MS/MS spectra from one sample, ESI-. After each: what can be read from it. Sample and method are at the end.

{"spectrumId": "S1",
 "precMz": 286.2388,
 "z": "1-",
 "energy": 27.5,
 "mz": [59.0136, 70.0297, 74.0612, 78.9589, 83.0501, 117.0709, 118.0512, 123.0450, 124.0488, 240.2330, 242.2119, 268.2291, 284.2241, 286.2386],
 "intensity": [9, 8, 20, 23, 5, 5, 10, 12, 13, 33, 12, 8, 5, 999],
 "assignment": ["C2H3O2-", "C3H4NO-", "C3H8NO-", "", "C5H7O-", "C9H9-", "C4H8NO3-", "C7H7O2-", "", "C15H30NO- (CH2O2 lost)", "", "C16H30NO2- (H2O lost)", "", "precursor"]}
Call: Ion formula C16H32NO3-; adduct and structure open. Estimated probability 1.00.

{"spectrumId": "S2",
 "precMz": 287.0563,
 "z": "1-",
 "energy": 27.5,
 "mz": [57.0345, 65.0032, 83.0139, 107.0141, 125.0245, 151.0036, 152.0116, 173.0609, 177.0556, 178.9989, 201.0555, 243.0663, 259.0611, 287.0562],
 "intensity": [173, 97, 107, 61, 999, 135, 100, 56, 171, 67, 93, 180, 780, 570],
 "assignment": ["C3H5O-", "C4HO-", "C4H3O2-", "", "C6H5O3-", "", "C7H4O4-•", "C11H9O2-", "", "", "C12H9O3- (C3H2O3 lost)", "C14H11O4- (CO2 lost)", "C14H11O5- (CO lost)", "precursor"]}
Call: Level 2: Dihydrokaempferol | C15H12O6 | [M-H]- | c1(O)cc(O)cc2c1C(=O)C(O)C(c1ccc(O)cc1)O2 Could also be Maesopsin (O=C1c2c(O)cc(O)cc2OC1(O)Cc1ccc(O)cc1). Class: Phenylpropanoids and polyketides > Flavonoids.

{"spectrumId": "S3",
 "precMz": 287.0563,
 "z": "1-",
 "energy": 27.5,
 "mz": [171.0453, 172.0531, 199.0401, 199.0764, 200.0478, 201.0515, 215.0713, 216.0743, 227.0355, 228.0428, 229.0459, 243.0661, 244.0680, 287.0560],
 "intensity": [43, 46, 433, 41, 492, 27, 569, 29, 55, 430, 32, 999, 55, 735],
 "assignment": ["C11H7O2-", "", "C12H7O3- (C3H4O3 lost)", "C13H11O2- (C2O4 lost)", "C12H8O3-•", "", "C13H11O3- (C2O3 lost)", "", "C13H7O4- (C2H4O2 lost)", "C13H8O4-•", "", "C14H11O4- (CO2 lost)", "", "precursor"]}
Call: Ion formula C15H11O6-; adduct and structure open. Estimated probability 1.00.

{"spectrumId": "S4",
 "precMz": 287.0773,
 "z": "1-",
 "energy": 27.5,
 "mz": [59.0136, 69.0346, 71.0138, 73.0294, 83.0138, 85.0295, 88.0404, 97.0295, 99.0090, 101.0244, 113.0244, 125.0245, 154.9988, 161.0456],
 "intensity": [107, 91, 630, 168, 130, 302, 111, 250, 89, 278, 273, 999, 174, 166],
 "assignment": ["C2H3O2-", "C4H5O-", "C3H3O2-", "C3H5O2-", "C4H3O2-", "C4H5O2-", "", "C5H5O2-", "C4H3O3-", "C4H5O3-", "C5H5O3-", "C6H5O3-", "", "C6H9O5-"]}
Call: C12H15O8-; most likely C12H16O8 as [M-H]-. No structure assigned. Estimated probability 0.98.

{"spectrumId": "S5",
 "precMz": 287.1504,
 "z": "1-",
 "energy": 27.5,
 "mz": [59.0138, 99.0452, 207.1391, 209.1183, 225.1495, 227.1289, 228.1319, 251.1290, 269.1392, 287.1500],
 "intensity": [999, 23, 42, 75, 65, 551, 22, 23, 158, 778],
 "assignment": ["C2H3O2-", "", "C13H19O2- (CH4O4 lost)", "C12H17O3- (C2H6O3 lost)", "C13H21O3- (CH2O3 lost)", "C12H19O4- (C2H4O2 lost)", "", "", "", "precursor"]}
Call: Ion formula C14H23O6-; adduct and structure open. Estimated probability 1.00.

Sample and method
Species named by the depositors: Arundina graminifolia
Acquired on: Q Exactive
Dataset: Reference metabolome of Arundina graminifolia, several tissues, redundant spectra removed
